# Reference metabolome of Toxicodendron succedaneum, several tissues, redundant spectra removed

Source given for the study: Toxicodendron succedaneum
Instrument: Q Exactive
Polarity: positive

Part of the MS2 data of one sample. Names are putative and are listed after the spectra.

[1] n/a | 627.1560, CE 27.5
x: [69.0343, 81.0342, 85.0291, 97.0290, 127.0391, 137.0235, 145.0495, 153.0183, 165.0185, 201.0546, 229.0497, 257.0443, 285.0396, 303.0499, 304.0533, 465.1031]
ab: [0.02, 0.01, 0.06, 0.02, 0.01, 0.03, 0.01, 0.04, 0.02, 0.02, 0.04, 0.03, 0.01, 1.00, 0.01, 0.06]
label: ["C4H5O+", "C5H5O+", "C4H5O2+", "C5H5O2+", "C6H7O3+", "C7H5O3+", "C6H9O4+", "C7H5O4+", "C8H5O4+", null, "C13H9O4+", "C14H9O5+", "C15H9O6+", "C15H11O7+", null, null]
[2] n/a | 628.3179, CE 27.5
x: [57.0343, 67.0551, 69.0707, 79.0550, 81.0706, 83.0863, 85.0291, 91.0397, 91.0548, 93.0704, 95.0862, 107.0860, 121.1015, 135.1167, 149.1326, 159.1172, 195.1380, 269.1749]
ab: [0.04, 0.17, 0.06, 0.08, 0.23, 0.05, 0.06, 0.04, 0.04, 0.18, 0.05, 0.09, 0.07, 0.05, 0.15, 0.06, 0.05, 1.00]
label: ["C3H5O+", "C5H7+", "C5H9+", "C6H7+", "C6H9+", "C6H11+", "C4H5O2+", "C3H7O3+", "C7H7+", "C7H9+", "C7H11+", "C8H11+", "C9H13+", "C10H15+", "C11H17+", "C12H15+", "C12H19O2+", "C15H25O4+"]
[3] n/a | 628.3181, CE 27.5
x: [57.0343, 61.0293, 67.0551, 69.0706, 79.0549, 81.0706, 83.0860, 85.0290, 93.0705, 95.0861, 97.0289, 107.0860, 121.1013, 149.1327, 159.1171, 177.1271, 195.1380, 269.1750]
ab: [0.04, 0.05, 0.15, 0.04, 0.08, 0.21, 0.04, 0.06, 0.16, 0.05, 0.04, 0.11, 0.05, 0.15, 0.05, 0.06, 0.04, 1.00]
label: ["C3H5O+", "C2H5O2+", "C5H7+", "C5H9+", "C6H7+", "C6H9+", "C6H11+", "C4H5O2+", "C7H9+", "C7H11+", "C5H5O2+", "C8H11+", "C9H13+", "C11H17+", "C12H15+", "C12H17O+", "C12H19O2+", "C15H25O4+"]
[4] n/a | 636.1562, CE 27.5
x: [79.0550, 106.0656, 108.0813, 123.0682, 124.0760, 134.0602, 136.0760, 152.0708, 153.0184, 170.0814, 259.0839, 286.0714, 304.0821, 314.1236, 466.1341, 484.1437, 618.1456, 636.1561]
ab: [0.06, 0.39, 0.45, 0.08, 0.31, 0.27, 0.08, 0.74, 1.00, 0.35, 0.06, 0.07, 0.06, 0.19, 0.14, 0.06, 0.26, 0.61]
label: ["C6H7+", null, null, null, null, null, null, "C8H10NO2+", "C7H5O4+", "C8H12NO3+", null, "C15H12NO5+", "C15H14NO6+", "C14H20NO7+", "C21H24NO11+", null, "C28H28NO15+ (H2O lost)", "C28H30NO16+ precursor"]
[5] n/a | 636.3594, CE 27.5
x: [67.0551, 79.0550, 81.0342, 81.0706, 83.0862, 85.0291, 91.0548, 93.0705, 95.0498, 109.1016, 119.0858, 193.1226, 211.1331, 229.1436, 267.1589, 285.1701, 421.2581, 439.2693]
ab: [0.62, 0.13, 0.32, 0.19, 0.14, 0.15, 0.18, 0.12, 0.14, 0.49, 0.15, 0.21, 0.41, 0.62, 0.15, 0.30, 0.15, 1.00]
label: ["C5H7+", "C6H7+", "C5H5O+", "C6H9+", "C6H11+", "C4H5O2+", "C7H7+", "C7H9+", "C6H7O+", "C8H13+", "C9H11+", "C12H17O2+", "C12H19O3+", "C12H21O4+", "C15H23O4+", "C15H25O5+", null, "C24H39O7+"]
[6] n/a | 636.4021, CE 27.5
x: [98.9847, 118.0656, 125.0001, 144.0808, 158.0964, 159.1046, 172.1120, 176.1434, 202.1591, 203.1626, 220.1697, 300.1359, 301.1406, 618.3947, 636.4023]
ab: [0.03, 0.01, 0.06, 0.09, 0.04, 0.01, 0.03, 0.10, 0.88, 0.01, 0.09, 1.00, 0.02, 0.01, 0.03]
label: [null, null, "C2H6O4P+", "C10H10N+", "C11H12N+", null, null, "C12H18N+", "C14H20N+", null, "C14H22NO+", "C14H23NO4P+", null, null, "C35H59NO7P+ precursor"]
[7] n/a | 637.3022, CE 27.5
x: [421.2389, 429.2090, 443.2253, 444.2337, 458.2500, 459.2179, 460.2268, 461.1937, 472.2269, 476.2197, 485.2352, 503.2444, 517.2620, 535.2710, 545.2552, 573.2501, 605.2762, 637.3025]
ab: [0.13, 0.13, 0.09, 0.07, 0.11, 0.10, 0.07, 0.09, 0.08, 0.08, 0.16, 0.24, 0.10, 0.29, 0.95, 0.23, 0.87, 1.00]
label: [null, "C29H25N4+", null, "C32H30NO+", "C33H32NO+", null, "C32H30NO2+", null, "C33H30NO2+", "C27H30N3O5+", "C32H29N4O+", null, null, "C33H35N4O3+", "C34H33N4O3+ (C3H8O3 lost)", "C35H33N4O4+ (C2H8O2 lost)", "C36H37N4O5+ (CH4O lost)", "C37H41N4O6+ precursor"]
[8] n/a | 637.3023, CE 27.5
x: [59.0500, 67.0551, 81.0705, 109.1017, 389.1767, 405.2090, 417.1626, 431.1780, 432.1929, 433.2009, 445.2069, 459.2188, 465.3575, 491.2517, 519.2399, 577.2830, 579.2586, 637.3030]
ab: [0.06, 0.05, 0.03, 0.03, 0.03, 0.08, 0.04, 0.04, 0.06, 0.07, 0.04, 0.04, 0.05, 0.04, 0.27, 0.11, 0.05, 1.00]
label: ["C3H7O+", "C5H7+", "C6H9+", "C8H13+", "C26H21N4+", "C27H25N4+", null, null, "C25H26N3O4+", "C27H29O5+", null, null, null, null, "C32H31N4O3+", "C35H37N4O4+ (C2H4O2 lost)", null, "C37H41N4O6+ precursor"]
[9] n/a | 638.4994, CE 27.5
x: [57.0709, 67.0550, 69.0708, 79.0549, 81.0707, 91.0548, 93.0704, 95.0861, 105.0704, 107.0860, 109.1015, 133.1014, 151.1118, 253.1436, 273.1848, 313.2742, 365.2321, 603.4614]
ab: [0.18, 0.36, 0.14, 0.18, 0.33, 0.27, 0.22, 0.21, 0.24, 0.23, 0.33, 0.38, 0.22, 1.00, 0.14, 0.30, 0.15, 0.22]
label: ["C4H9+", "C5H7+", "C5H9+", "C6H7+", "C6H9+", "C7H7+", "C7H9+", "C7H11+", "C8H9+", "C8H11+", "C8H13+", "C10H13+", "C10H15O+", "C14H21O4+", "C18H25O2+", "C19H37O3+", "C21H33O5+", "C37H63O6+ (H2O + NH3 lost)"]
[10] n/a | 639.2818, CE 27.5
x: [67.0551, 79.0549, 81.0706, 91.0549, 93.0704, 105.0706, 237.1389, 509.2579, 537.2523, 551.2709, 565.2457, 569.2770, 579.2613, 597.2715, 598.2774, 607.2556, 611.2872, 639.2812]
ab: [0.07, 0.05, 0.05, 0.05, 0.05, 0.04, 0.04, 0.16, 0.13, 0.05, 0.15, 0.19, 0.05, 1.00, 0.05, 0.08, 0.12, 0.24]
label: ["C5H7+", "C6H7+", "C6H9+", "C7H7+", "C7H9+", "C8H9+", "C16H17N2+", "C33H35NO4+•", null, null, "C33H33N4O5+ (C3H6O2 lost)", "C33H37N4O5+ (C3H2O2 lost)", "C34H35N4O5+ (C2H4O2 lost)", "C34H37N4O6+ (C2H2O lost)", null, "C35H35N4O6+ (CH4O lost)", "C35H39N4O6+ (CO lost)", "C36H39N4O7+ precursor"]
[11] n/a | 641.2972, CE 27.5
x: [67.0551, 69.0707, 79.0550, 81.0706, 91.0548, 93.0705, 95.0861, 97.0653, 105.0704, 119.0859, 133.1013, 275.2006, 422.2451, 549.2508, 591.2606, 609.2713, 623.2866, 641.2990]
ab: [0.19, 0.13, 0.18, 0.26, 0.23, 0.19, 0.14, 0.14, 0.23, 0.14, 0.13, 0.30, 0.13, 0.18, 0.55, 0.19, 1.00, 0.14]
label: ["C5H7+", "C5H9+", "C6H7+", "C6H9+", "C7H7+", "C7H9+", "C7H11+", "C6H9O+", "C8H9+", "C9H11+", "C10H13+", "C18H27O2+", "C25H32N3O3+", "C33H33N4O4+ (C3H8O3 lost)", "C35H35N4O5+ (CH6O2 lost)", "C35H37N4O6+ (CH4O lost)", "C36H39N4O6+ (H2O lost)", "C36H41N4O7+ precursor"]
[12] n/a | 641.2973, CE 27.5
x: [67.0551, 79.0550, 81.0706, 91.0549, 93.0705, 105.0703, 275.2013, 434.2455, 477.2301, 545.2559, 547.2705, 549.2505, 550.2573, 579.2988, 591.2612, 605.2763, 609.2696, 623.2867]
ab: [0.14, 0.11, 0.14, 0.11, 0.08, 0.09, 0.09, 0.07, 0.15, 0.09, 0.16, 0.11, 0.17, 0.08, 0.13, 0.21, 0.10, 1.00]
label: ["C5H7+", "C6H7+", "C6H9+", "C7H7+", "C7H9+", "C8H9+", "C18H27O2+", "C26H32N3O3+", "C30H29N4O2+", null, null, "C33H33N4O4+ (C3H8O3 lost)", "C30H36N3O7+ (C6H5N lost)", "C35H39N4O4+ (CH2O3 lost)", "C35H35N4O5+ (CH6O2 lost)", "C36H37N4O5+ (2 H2O lost)", null, "C36H39N4O6+ (H2O lost)"]

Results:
1 (627.1560): Level 2: Quercetin 3-O-sophoroside | C27H30O17 | [M+H]+ | O=c1c(OC2OC(CO)C(O)C(O)C2OC2OC(CO)C(O)C(O)C2O)c(-c2ccc(O)c(O)c2)oc2cc(O)cc(O)c12 The spectrum does not separate it from O=c1c(OC2OC(CO)C(OC3OC(CO)C(O)C(O)C3O)C(O)C2O)c(-c2ccc(O)c(O)c2)oc2cc(O)cc(O)c12. Belongs to Phenylpropanoids and polyketides > Flavonoids.
2 (628.3179): C27H50NO15+; most likely C27H46O15 as [M+NH4]+. No structure assigned. (p = 0.99)
3 (628.3181): C27H50NO15+; most likely C27H46O15 as [M+NH4]+. No structure assigned.
4 (636.1562): Ion formula probably C28H30NO16+. (p = 0.87)
5 (636.3594): C30H54NO13+; most likely C30H50O13 as [M+NH4]+. No structure assigned. (p = 0.99)
6 (636.4021): C35H59NO7P+ fits the precursor and fragments; [M+H]+ of C35H58NO7P. Structure not assigned.
7 (637.3022): C37H41N4O6+; most likely C37H40N4O6 as [M+H]+. No structure assigned. Class: Tetrapyrroles and derivatives.
Candidates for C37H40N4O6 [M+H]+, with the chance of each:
  C=Cc1c(C)c2cc3[nH]c(cc4nc(c(CC(=O)OC)c5nc(cc1[nH]2)C(C)=C5C(=O)OC)C(CCC(=O)OC)C4C)c(C)c3C=C 0.23
  none of these 0.77
8 (637.3023): C37H41N4O6+; most likely C37H40N4O6 as [M+H]+. No structure assigned. Class: Tetrapyrroles and derivatives.
9 (638.4994): C37H68NO7+; most likely C37H64O7 as [M+NH4]+. No structure assigned.
10 (639.2818): Composition C36H39N4O7+; not identified further. Class: Tetrapyrroles and derivatives. (p = 0.94)
11 (641.2972): C36H41N4O7+; most likely C36H40N4O7 as [M+H]+. No structure assigned. Class: Tetrapyrroles and derivatives. (p = 0.98)
12 (641.2973): C36H41N4O7+; most likely C36H40N4O7 as [M+H]+. No structure assigned. Class: Tetrapyrroles and derivatives. (p = 0.98)
